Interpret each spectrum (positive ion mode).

MsmsSpectrum(spectrum_id=1, pepmass=268.2679, z="1+", mz=np.array([55.0537,57.0697,67.0577,69.0694,70.0723,79.0536,81.0695,83.0858,86.0601,86.0968,93.0696,95.0847,97.0649,97.1008,100.0755,107.0856,109.1006,111.0808,111.1170,114.0920,121.1003,123.1171,125.0962,128.1065,135.1179,139.1113,142.1235,149.1326,156.1354,163.1490,170.1536,181.1561,233.2246,234.2373,251.2389,252.2391]), intensity=np.array([81,81,11,57,10,28,28,100,20,11,39,46,46,82,54,21,38,26,51,38,21,28,35,41,56,21,18,17,10,20,17,24,55,11,38,11]), ann=["C4H7+","C4H9+","","C5H9+","","C6H7+","C6H9+","C6H11+","C4H8NO+","C5H12N+","C7H9+","C7H11+","C6H9O+","C7H13+","C5H10NO+","C8H11+","C8H13+","C7H11O+","C8H15+","C6H12NO+","C9H13+","C9H15+","C8H13O+","C7H14NO+","C10H15+","C9H15O+","C8H16NO+","","","","C10H20NO+","","","","",""])
Call: Composition C17H34NO+; not identified further. Class: Fatty Acyls. (p = 1.00). Retention 616 s.

MsmsSpectrum(spectrum_id=2, pepmass=430.3079, z="1+", mz=np.array([45.0336,59.0486,87.0434,89.0598,90.0633,101.0597,103.0754,104.0785,107.0711,114.0934,131.0694,133.0856,134.0893,145.0885,147.1015,148.0946,148.1047,151.0739,161.1172,177.1120,178.1172,191.1273,192.1303,205.1447,209.1415,235.1537,239.1534,249.1705,253.1685,293.1960,311.2040,355.2290,413.2713,414.2805,415.2850,428.2436]), intensity=np.array([40,21,9,100,7,11,35,3,7,3,4,87,5,4,56,4,5,4,9,26,3,37,5,15,6,15,4,8,6,4,5,7,33,10,3,4]), ann=["C2H5O+","C3H7O+","C4H7O2+","C4H9O2+","","C5H9O2+","C5H11O2+","","C4H11O3+","","C6H11O3+","C6H13O3+","","","C7H15O3+","","","","C8H17O3+","C8H17O4+","","C9H19O4+","","C10H21O4+","","C11H23O5+","","","","","","","","","",""])
Call: C19H44NO9+; most likely C19H40O9 as [M+NH4]+. No structure assigned. Class: Organooxygen compounds. (p = 0.94). Retention 389 s.

MsmsSpectrum(spectrum_id=3, pepmass=574.4211, z="1+", mz=np.array([57.0333,59.0490,75.0439,87.0435,89.0594,97.0646,99.0818,101.0585,107.0892,113.0608,115.0746,117.0905,118.0931,131.0725,133.0859,134.0889,173.1176,175.1346,191.1279,192.1327,209.1421,231.1577,249.1687,250.1733,307.2079,308.2132,318.8234,327.1774,365.2516,365.2618,366.2570,423.3084,557.3889,558.4001,559.4056,574.4269]), intensity=np.array([15,37,13,24,9,15,19,6,6,22,80,57,6,7,100,11,56,17,63,7,8,14,56,12,29,9,7,6,19,18,8,8,77,27,11,18]), ann=["C3H5O+","C3H7O+","C3H7O2+","C4H7O2+","C4H9O2+","C6H9O+","","","","C6H9O2+","C6H11O2+","C6H13O2+","","","C6H13O3+","","C9H17O3+","C12H17N+•","C9H19O4+","","","C12H23O4+","C12H25O5+","","","","","","","","","","C27H57O11+","","",""])
Call: C27H60NO11+; most likely C27H56O11 as [M+NH4]+. No structure assigned. (p = 0.91). Retention 454 s.

MsmsSpectrum(spectrum_id=4, pepmass=426.3276, z="1+", mz=np.array([59.0488,81.0724,89.0605,95.0854,101.0588,105.0697,107.0873,109.1007,121.1019,123.0798,131.0853,133.1006,145.0994,147.1171,159.1174,161.1323,193.1216,199.1471,206.1491,207.1380,213.1664,227.1835,230.0449,230.1527,232.1708,239.1805,245.1562,255.2104,319.2507,355.2608,356.2655,371.2577,373.2722,374.2761,408.1978,424.3126]), intensity=np.array([6,4,4,6,5,5,5,6,5,7,4,9,5,5,5,5,6,7,6,4,12,6,13,8,4,5,9,5,5,100,27,5,32,14,5,11]), ann=["C3H7O+","","","C7H11+","C5H9O2+","C8H9+","","C8H13+","C9H13+","C8H11O+","C10H11+","C10H13+","","C11H15+","C12H15+","C12H17+","C12H17O2+","C15H19+","","C13H19O2+","","","","C15H20NO+","C15H22NO+","","","","","C24H35O2+","","","C24H37O3+","","",""])
Call: [M+NH4]+ of C24H40O5: cholic acid, CC(CCC(=O)O)C1CCC2C3C(O)CC4CC(O)CCC4(C)C3CC(O)C12C, or an isomer much like it. Class: Steroids and steroid derivatives. (p = 0.94). Retention 496 s.
Possible structures for C24H40O5 [M+NH4]+ (probability): cholic acid, CC(CCC(=O)O)C1CCC2C3C(O)CC4CC(O)CCC4(C)C3CC(O)C12C: 43%; Muricholic acid, CC(CCC(=O)O)C1CCC2C3C(O)C(O)C4CC(O)CCC4(C)C3CCC12C: 10%; CC(CCC(=O)O)C1C(O)CC2C3C(O)CC4CCCCC4(C)C3CC(O)C21C: 7%; CC(CCC(=O)O)C1CC(O)C2C3CCC4CC(O)CCC4(C)C3C(O)CC12C: 5%; 1,3,12-Trihydroxycholan-24-oic acid, CC(CCC(=O)O)C1CCC2C3CCC4CC(O)CC(O)C4(C)C3CC(O)C12C: 4%; not listed: 31%

MsmsSpectrum(spectrum_id=5, pepmass=372.2648, z="1+", mz=np.array([45.0337,59.0485,72.8787,87.0444,89.0600,90.0631,96.0820,101.0606,103.0753,105.0809,107.0696,114.0905,131.0695,133.0856,134.0898,147.1015,148.1055,148.1143,175.0980,177.1132,178.0507,178.1172,191.1281,195.1219,196.1261,209.1350,209.1449,221.1391,235.1526,239.1479,253.1658,279.1821,297.1914,355.2311,356.2373,370.1592]), intensity=np.array([48,11,4,9,100,7,3,5,19,3,10,3,3,91,5,36,4,4,3,31,5,5,19,7,3,3,6,4,9,4,6,4,5,25,4,3]), ann=["C2H5O+","C3H7O+","","C4H7O2+","C4H9O2+","","","C5H9O2+","C5H11O2+","","C4H11O3+","","","C6H13O3+","","C7H15O3+","","","","C8H17O4+","","","C9H19O4+","C8H19O5+","","","","","","","C11H25O6+","","C13H29O7+","C16H35O8+","",""])
Call: C16H38NO8+; most likely C16H34O8 as [M+NH4]+. No structure assigned. Class: Organooxygen compounds. (p = 0.96). Retention 363 s.
Possible structures for C16H34O8 [M+NH4]+ (probability): COCCOCCOCCOCCOCCOCCOCCOC: 8%; CC(O)COC(C)COCCOCCOCCOCCOCCO (in silico): 6%; OCCCOCCOCCOCCOCCOCCOCCCO: 4%; not listed: 82%

MsmsSpectrum(spectrum_id=6, pepmass=521.2453, z="1+", mz=np.array([86.0604,120.0809,187.1231,215.1176,233.1295,243.1130,261.1228,262.1259,263.1302]), intensity=np.array([4,10,3,7,3,1,100,17,1]), ann=["","C8H10N+","","C13H15N2O+","","","C14H17N2O3+","",""])
Call: Composition C28H33N4O6+; not identified further. Class: Carboxylic acids and derivatives. (p = 1.00). Retention 310 s.

MsmsSpectrum(spectrum_id=7, pepmass=386.2802, z="1+", mz=np.array([45.0334,59.0491,87.0441,89.0598,90.0639,101.0594,103.0755,107.0698,114.0894,115.0994,117.0915,130.0640,133.0856,134.0903,147.1015,148.1070,161.1176,172.0768,174.0534,177.1145,186.0896,191.1267,192.1347,205.1431,209.1390,223.1553,224.1590,249.1748,253.1642,267.1859,311.2065,317.0575,345.0560,369.2517,370.2569,384.1945]), intensity=np.array([56,40,8,100,7,12,61,5,7,4,4,4,63,6,72,8,14,4,6,11,6,27,7,15,7,6,4,6,5,4,11,5,6,30,8,4]), ann=["C2H5O+","C3H7O+","C4H7O2+","C4H9O2+","","C5H9O2+","C5H11O2+","C4H11O3+","","","C6H13O2+","","C6H13O3+","","C7H15O3+","","C8H17O3+","","","C11H15NO+•","","C9H19O4+","","C10H21O4+","C9H21O5+","C10H23O5+","","","C11H25O6+","","C14H31O7+","","","","",""])
Call: C17H40NO8+; most likely C17H36O8 as [M+NH4]+. No structure assigned. Class: Organooxygen compounds. (p = 0.94). Retention 380 s.

MsmsSpectrum(spectrum_id=8, pepmass=488.3489, z="1+", mz=np.array([45.0334,59.0496,87.0439,88.0746,89.0600,90.0653,101.0597,103.0758,107.0694,109.0653,114.0915,117.0911,131.1124,133.0859,134.0884,147.1017,148.1043,158.1193,161.1180,177.1136,191.1279,192.1339,192.1428,205.1429,235.1588,249.1709,263.1902,293.1978,295.1562,297.9657,311.2034,471.2882,471.3156,472.3175,472.3315,488.3418]), intensity=np.array([30,15,13,6,100,5,14,44,6,29,8,4,4,77,6,54,5,13,16,24,41,7,6,16,11,9,5,6,4,5,8,4,41,10,9,16]), ann=["C2H5O+","C3H7O+","C4H7O2+","","C4H9O2+","","C5H9O2+","C5H11O2+","C4H11O3+","C7H9O+","","C6H13O2+","","C6H13O3+","","C7H15O3+","","","C8H17O3+","C11H15NO+•","C9H19O4+","","","C10H21O4+","","C12H25O5+","","","","","","","C22H47O10+","","","precursor"])
Call: Composition C22H50NO10+; not identified further. Class: Organooxygen compounds. (p = 0.99). Retention 412 s.

MsmsSpectrum(spectrum_id=9, pepmass=350.2377, z="1+", mz=np.array([81.0696,93.0700,95.0490,95.0854,97.0267,97.0648,105.0700,107.0859,109.0647,109.1011,110.0606,111.0797,119.0860,121.0651,121.1047,123.0799,125.0971,135.0798,137.0455,137.0961,138.0903,145.1005,147.1164,151.0751,152.0789,161.0958,163.1113,165.1308,168.1023,173.0966,179.1068,191.1068,201.1279,208.1349,209.1200,226.1449]), intensity=np.array([5,7,66,38,4,16,7,20,12,10,9,5,7,7,4,36,4,9,4,7,5,13,6,100,10,8,20,4,4,8,14,15,5,10,6,10]), ann=["C6H9+","C7H9+","C6H7O+","C7H11+","","C6H9O+","C8H9+","C8H11+","C7H9O+","C8H13+","C6H8NO+","C7H11O+","C9H11+","C8H9O+","","C8H11O+","C8H13O+","C9H11O+","","C9H13O+","C8H12NO+","C11H13+","C11H15+","C9H11O2+","","C11H13O+","C11H15O+","","C9H14NO2+","C12H13O+","C11H15O2+","C12H15O2+","C14H17O+","","","C12H20NO3+"])
Call: Composition C20H32NO4+; not identified further. (p = 1.00). Retention 413 s.

MsmsSpectrum(spectrum_id=10, pepmass=474.3343, z="1+", mz=np.array([45.0334,59.0493,87.0447,89.0598,90.0639,101.0601,103.0760,107.0701,109.0642,114.0927,133.0864,134.0884,144.1061,147.1016,148.1024,161.1155,177.1127,191.1283,195.1208,205.1455,209.1405,221.1407,235.1547,249.1729,249.1852,253.1711,267.1867,279.1876,293.1945,297.1876,311.2048,341.2196,399.2620,457.2987,458.3078,458.3204]), intensity=np.array([27,12,4,100,5,5,29,8,4,3,77,5,3,38,3,6,25,25,3,8,5,5,12,8,5,3,3,4,4,4,4,3,4,26,7,6]), ann=["C2H5O+","C3H7O+","C4H7O2+","C4H9O2+","","C5H9O2+","C5H11O2+","C4H11O3+","","","C6H13O3+","","","C7H15O3+","","","C8H17O4+","C9H19O4+","","","","","C11H23O5+","","C16H25O2+","","","","","","C14H31O7+","","","C21H45O10+","",""])
Call: C21H48NO10+; most likely C21H44O10 as [M+NH4]+. No structure assigned. Class: Organooxygen compounds. (p = 0.94). Retention 396 s.
Possible structures for C21H44O10 [M+NH4]+ (probability): CCOCCOCCOCCOCCOCCOCCOCCOCCOCCOC: 12%; not listed: 88%

MsmsSpectrum(spectrum_id=11, pepmass=197.1217, z="1+", mz=np.array([53.0388,55.0539,65.0377,67.0535,69.0701,71.0488,79.0536,81.0325,82.0404,83.0492,91.0541,94.0412,95.0487,95.0853,96.0558,97.0280,98.0611,99.0431,99.0800,105.0338,105.0702,109.0656,109.1011,112.0506,119.0853,122.0350,125.0231,127.0389,137.0592,140.0470,141.0506,153.0537,156.0833,169.1220,179.1058,180.0830]), intensity=np.array([18,15,12,20,8,9,18,9,26,10,34,9,51,24,12,51,10,11,25,15,8,16,12,23,18,9,18,18,12,100,10,13,9,25,10,20]), ann=["C4H5+","C4H7+","C5H5+","C5H7+","C5H9+","C4H7O+","C6H7+","C5H5O+","","C5H7O+","C7H7+","","C6H7O+","C7H11+","","C5H5O2+","","C5H7O2+","C6H11O+","C7H5O+","C8H9+","C7H9O+","C8H13+","","C9H11+","","C6H5O3+","C6H7O3+","C8H9O2+","C7H8O3+•","","C8H9O3+","","C10H17O2+","C11H15O2+",""])
Call: Composition C11H17O3+; not identified further. (p = 0.91). Retention 509 s.

MsmsSpectrum(spectrum_id=12, pepmass=581.4338, z="1+", mz=np.array([45.0338,57.0334,58.0355,59.0490,60.0522,71.0851,77.0571,81.0696,87.0444,97.0643,99.0806,100.0841,101.0958,108.0858,115.0754,116.0790,117.0910,118.0953,135.1016,157.1221,158.1254,159.1391,166.1303,173.1171,175.1322,176.1357,176.1419,195.1486,215.1637,233.1754,234.1802,291.2161,292.2228,349.2569,367.2680,407.3011]), intensity=np.array([2,82,2,100,3,1,1,3,5,2,29,4,7,2,20,2,89,6,2,49,4,2,1,1,47,4,3,1,4,21,3,7,1,3,1,2]), ann=["","C3H5O+","","C3H7O+","","","","","C4H7O2+","","C6H11O+","","C6H13O+","","C6H11O2+","","C6H13O2+","","","C9H17O2+","","","","","C9H19O3+","","","","","C12H25O4+","","C15H31O5+","","","",""])
Call: Composition C30H61O10+; not identified further. Class: Organooxygen compounds. (p = 0.96). Retention 655 s.

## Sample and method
Organism or sample type: Salinispora arenicola
Mass spectrometer: QToF Bruker Impact 2
Study design: Salinispora arenicola SH-78 from a marine sponge was grown with the OSMAC approach, varying culture time, medium and solid or liquid support.
Material: culture extract
Setting: solid culture
Strain: SH-78
Extract: ethyl acetate
Time: 14 days
Medium: A1 solid agar medium
Study: Salinispora Arenicola Culture Solide 14 jours Acetate
Repository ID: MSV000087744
